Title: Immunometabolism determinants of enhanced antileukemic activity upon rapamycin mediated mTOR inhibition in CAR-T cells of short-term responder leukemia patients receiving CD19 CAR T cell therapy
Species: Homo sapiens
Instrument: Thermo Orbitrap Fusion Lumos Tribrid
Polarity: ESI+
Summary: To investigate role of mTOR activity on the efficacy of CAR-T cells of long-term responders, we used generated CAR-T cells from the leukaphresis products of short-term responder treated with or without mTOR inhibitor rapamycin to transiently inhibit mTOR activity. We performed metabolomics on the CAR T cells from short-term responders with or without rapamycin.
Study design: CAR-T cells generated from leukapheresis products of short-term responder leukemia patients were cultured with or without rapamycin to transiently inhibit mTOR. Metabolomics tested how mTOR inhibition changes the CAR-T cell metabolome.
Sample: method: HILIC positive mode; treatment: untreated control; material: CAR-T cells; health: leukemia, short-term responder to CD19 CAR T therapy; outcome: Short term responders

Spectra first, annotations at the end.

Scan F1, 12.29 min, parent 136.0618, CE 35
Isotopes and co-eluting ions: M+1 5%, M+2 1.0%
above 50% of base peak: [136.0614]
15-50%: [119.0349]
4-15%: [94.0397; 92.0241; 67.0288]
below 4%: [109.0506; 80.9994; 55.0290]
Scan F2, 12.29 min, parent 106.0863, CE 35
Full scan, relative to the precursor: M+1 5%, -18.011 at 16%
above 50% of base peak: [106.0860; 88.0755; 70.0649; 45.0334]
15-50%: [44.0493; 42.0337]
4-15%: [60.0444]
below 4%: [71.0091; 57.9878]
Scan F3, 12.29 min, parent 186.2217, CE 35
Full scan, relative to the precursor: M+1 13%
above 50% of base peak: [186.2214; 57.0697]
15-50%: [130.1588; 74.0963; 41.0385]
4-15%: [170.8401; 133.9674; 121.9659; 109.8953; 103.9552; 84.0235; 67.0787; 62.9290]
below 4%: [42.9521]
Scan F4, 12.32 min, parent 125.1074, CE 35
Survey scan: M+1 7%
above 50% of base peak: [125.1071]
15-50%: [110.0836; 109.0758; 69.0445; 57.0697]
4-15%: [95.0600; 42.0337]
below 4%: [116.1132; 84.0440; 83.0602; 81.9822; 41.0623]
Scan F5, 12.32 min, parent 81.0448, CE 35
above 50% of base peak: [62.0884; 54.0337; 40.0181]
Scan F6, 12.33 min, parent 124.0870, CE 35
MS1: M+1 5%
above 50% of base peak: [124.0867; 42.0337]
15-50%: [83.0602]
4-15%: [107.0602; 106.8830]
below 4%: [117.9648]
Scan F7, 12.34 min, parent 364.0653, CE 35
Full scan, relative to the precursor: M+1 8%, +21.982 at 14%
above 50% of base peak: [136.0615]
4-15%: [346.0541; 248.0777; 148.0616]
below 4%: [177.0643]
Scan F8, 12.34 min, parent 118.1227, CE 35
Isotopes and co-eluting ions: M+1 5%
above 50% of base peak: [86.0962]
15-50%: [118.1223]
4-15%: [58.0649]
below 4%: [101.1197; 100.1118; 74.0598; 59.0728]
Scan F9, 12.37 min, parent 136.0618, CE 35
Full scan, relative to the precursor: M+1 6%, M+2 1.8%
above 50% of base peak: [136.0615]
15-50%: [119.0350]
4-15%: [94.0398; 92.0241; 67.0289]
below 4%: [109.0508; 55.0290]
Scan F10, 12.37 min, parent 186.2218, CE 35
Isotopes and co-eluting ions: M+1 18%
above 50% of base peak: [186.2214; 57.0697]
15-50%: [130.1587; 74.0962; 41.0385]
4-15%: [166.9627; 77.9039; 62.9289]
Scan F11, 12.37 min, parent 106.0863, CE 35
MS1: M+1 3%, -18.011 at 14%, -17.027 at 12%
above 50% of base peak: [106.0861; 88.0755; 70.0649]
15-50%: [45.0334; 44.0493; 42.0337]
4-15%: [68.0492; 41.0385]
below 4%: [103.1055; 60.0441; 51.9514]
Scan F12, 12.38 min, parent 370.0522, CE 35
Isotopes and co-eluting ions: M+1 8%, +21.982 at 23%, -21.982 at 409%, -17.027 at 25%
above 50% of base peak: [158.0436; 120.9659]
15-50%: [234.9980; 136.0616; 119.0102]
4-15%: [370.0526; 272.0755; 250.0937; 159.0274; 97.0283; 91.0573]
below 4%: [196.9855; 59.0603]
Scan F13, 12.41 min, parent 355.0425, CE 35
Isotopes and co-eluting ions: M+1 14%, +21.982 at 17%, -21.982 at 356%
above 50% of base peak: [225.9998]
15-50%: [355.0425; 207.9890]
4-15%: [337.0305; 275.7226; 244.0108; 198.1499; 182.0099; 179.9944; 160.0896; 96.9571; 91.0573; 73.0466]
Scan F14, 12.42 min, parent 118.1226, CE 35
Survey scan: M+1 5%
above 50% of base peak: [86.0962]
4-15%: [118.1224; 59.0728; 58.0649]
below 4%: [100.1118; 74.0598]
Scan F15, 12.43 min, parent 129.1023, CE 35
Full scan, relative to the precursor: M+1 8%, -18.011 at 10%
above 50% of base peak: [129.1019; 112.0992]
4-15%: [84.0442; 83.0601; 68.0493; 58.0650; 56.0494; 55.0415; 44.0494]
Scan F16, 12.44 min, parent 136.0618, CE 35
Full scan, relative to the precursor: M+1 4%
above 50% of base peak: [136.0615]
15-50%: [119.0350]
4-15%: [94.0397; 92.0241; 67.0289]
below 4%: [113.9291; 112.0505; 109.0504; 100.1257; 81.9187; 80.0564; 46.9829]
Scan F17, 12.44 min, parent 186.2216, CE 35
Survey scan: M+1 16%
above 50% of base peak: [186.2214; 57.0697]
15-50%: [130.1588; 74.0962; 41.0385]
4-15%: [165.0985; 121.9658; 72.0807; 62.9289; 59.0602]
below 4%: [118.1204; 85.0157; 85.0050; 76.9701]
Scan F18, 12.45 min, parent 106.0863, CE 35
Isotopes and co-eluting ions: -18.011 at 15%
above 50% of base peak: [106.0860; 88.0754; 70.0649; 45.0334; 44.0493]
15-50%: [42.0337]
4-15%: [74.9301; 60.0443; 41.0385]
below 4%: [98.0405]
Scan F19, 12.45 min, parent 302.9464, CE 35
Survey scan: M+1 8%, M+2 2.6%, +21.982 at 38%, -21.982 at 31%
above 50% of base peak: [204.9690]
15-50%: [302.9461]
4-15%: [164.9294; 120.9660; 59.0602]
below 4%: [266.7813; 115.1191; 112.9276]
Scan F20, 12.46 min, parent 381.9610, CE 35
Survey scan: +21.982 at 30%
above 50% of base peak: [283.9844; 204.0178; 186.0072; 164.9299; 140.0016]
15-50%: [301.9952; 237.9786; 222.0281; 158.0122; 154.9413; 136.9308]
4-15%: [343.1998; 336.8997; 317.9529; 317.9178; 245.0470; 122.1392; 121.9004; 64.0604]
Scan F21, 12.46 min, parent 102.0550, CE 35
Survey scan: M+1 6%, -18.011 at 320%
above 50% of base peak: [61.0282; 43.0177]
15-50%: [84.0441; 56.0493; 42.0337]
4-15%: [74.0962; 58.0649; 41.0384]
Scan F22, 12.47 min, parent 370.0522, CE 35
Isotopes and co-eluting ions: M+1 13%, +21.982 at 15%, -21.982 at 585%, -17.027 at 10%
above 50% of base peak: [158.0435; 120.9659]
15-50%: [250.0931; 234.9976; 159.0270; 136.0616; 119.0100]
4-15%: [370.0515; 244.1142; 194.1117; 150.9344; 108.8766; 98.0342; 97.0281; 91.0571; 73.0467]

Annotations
F1 (136.0618): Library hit: Adenine; C5H5N5; [M+H]+; Nc1ncnc2[nH]cnc12. Possibly an in-source product of F7.
Peak assignments: 55.0290 C2H3N2+ loss of C3H3N3; 67.0288 C3H3N2+ loss of C2H3N3; 92.0241 C4H2N3+ loss of CH4N2; 94.0397 C4H4N3+ loss of CH2N2; 109.0506 C4H5N4+ loss of HCN; 119.0349 C5H3N4+ loss of NH3; 136.0614 C5H6N5+ (precursor)
F2 (106.0863): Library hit: Diethanolamine; C4H11NO2; [M+H]+; OCCNCCO. Belongs to Organic nitrogen compounds > Organonitrogen compounds.
Peak assignments: 42.0337 C2H4N+ loss of C2H8O2; 44.0493 C2H6N+ loss of C2H6O2; 45.0334 C2H5O+ loss of C2H7NO; 70.0649 C4H8N+ loss of 2 H2O; 88.0755 C4H10NO+ loss of H2O; 106.0860 C4H12NO2+ (precursor)
F3 (186.2217): The ion is C12H28N+. Likely class: Organonitrogen compounds. (p = 1.00).
Peak assignments: 41.0385 C3H5+ loss of C9H23N; 57.0697 C4H9+ loss of C8H19N; 74.0963 C4H12N+ loss of C8H16; 130.1588 C8H20N+ loss of C4H8; 186.2214 C12H28N+ (precursor)
F4 (125.1074): The ion is C7H13N2+.
Peak assignments: 42.0337 C2H4N+ loss of C5H9N; 57.0697 C4H9+ loss of C3H4N2; 69.0445 C3H5N2+ loss of C4H8; 83.0602 C4H7N2+ loss of C3H6; 95.0600 C5H7N2+ loss of C2H6; 109.0758 C6H9N2+ loss of CH4; 125.1071 C7H13N2+ (precursor)
F5 (81.0448): The ion is C4H5N2+.
Peak assignments: 40.0181 C2H2N+ loss of C2H3N; 54.0337 C3H4N+ loss of HCN
F6 (124.0870): The ion is C6H10N3+. (p = 1.00).
Peak assignments: 42.0337 C2H4N+ loss of C4H6N2; 83.0602 C4H7N2+ loss of C2H3N; 107.0602 C6H7N2+ loss of NH3; 124.0867 C6H10N3+ (precursor)
F7 (364.0653): C10H15N5O8P+; most likely C10H14N5O8P as [M+H]+. No structure assigned. (p = 0.93).
Possible structures for C10H14N5O8P [M+H]+ (probability): Fosdenopterin, Nc1nc2c(c(=O)[nH]1)NC1C(N2)OC2COP(=O)(O)OC2C1(O)O 0.07; Nc1ncnc2c1ncn2C1(O)OC(COP(=O)(O)O)C(O)C1O (in silico) 0.03; other 0.90
Peak assignments: 136.0615 C5H6N5+; 148.0616 C6H6N5+; 346.0541 C10H13N5O7P+ loss of H2O
F8 (118.1227): The ion is C6H16NO+.
Peak assignments: 58.0649 C3H8N+ loss of C3H8O; 86.0962 C5H12N+ loss of CH4O; 118.1223 C6H16NO+ (precursor)
F9 (136.0618): Putatively Adenine (C5H5N5, [M+H]+): Nc1ncnc2[nH]cnc12 Co-elutes with F7, which gives this ion as a fragment: possibly formed in the source.
Peak assignments: 55.0290 C2H3N2+ loss of C3H3N3; 67.0289 C3H3N2+ loss of C2H3N3; 92.0241 C4H2N3+ loss of CH4N2; 94.0398 C4H4N3+ loss of CH2N2; 109.0508 C4H5N4+ loss of HCN; 119.0350 C5H3N4+ loss of NH3; 136.0615 C5H6N5+ (precursor)
F10 (186.2218): The ion is C12H28N+. Likely class: Organonitrogen compounds.
Peak assignments: 41.0385 C3H5+ loss of C9H23N; 57.0697 C4H9+ loss of C8H19N; 74.0962 C4H12N+ loss of C8H16; 130.1587 C8H20N+ loss of C4H8; 186.2214 C12H28N+ (precursor)
F11 (106.0863): [M+H]+, C4H11NO2, OCCNCCO, Diethanolamine [level 2].
Peak assignments: 41.0385 C3H5+ loss of CH7NO2; 42.0337 C2H4N+ loss of C2H8O2; 44.0493 C2H6N+ loss of C2H6O2; 45.0334 C2H5O+ loss of C2H7NO; 70.0649 C4H8N+ loss of 2 H2O; 88.0755 C4H10NO+ loss of H2O; 106.0861 C4H12NO2+ (precursor)
F12 (370.0522): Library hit: adenosine 5'-monophosphate; C10H14N5O7P; [M+Na]+; Nc1ncnc2c1ncn2C1OC(COP(=O)(O)O)C(O)C1O.
Peak assignments: 97.0283 C5H5O2+; 119.0102 C5H4NaO2+; 136.0616 C5H6N5+ protonated adenine; 370.0526 C10H14N5NaO7P+ (precursor)
F13 (355.0425): No confident match or formula.
F14 (118.1226): The ion is C6H16NO+. (p = 1.00).
Peak assignments: 58.0649 C3H8N+ loss of C3H8O; 86.0962 C5H12N+ loss of CH4O; 118.1224 C6H16NO+ (precursor)
F15 (129.1023): The ion is C6H13N2O+. (p = 1.00).
Peak assignments: 44.0494 C2H6N+ loss of C4H7NO; 56.0494 C3H6N+ loss of C3H7NO; 58.0650 C3H8N+ loss of C3H5NO; 68.0493 C4H6N+ loss of C2H7NO; 83.0601 C4H7N2+ loss of C2H6O; 84.0442 C4H6NO+ loss of C2H7N; 129.1019 C6H13N2O+ (precursor)
F16 (136.0618): The ion is C5H6N5+. Likely class: Imidazopyrimidines. May be an in-source fragment. (p = 1.00).
Peak assignments: 67.0289 C3H3N2+ loss of C2H3N3; 92.0241 C4H2N3+ loss of CH4N2; 94.0397 C4H4N3+ loss of CH2N2; 109.0504 C4H5N4+ loss of HCN; 119.0350 C5H3N4+ loss of NH3; 136.0615 C5H6N5+ (precursor)
F17 (186.2216): The ion is C12H28N+. (p = 1.00).
Peak assignments: 41.0385 C3H5+ loss of C9H23N; 57.0697 C4H9+ loss of C8H19N; 72.0807 C4H10N+ loss of C8H18; 74.0962 C4H12N+ loss of C8H16; 130.1588 C8H20N+ loss of C4H8; 186.2214 C12H28N+ (precursor)
F18 (106.0863): C4H11NO2, seen as [M+H]+. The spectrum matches Diethanolamine, OCCNCCO (MSI level 2).
Peak assignments: 41.0385 C3H5+ loss of CH7NO2; 42.0337 C2H4N+ loss of C2H8O2; 44.0493 C2H6N+ loss of C2H6O2; 45.0334 C2H5O+ loss of C2H7NO; 70.0649 C4H8N+ loss of 2 H2O; 88.0754 C4H10NO+ loss of H2O; 106.0860 C4H12NO2+ (precursor)
F19 (302.9464): No confident match or formula.
F20 (381.9610): No annotation.
F21 (102.0550): The ion is C4H8NO2+. May be an in-source fragment. (p = 1.00).
Peak assignments: 41.0384 C3H5+ loss of CH3NO2; 42.0337 C2H4N+ loss of C2H4O2; 43.0177 C2H3O+ loss of C2H5NO; 56.0493 C3H6N+ loss of CH2O2; 58.0649 C3H8N+ loss of CO2; 61.0282 C2H5O2+ loss of C2H3N; 84.0441 C4H6NO+ loss of H2O
F22 (370.0522): C10H14N5O7P, seen as [M+Na]+. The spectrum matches adenosine 5'-monophosphate, Nc1ncnc2c1ncn2C1OC(COP(=O)(O)O)C(O)C1O (MSI level 2).
Peak assignments: 97.0281 C5H5O2+; 119.0100 C5H4NaO2+; 136.0616 C5H6N5+ protonated adenine; 370.0515 C10H14N5NaO7P+ (precursor)
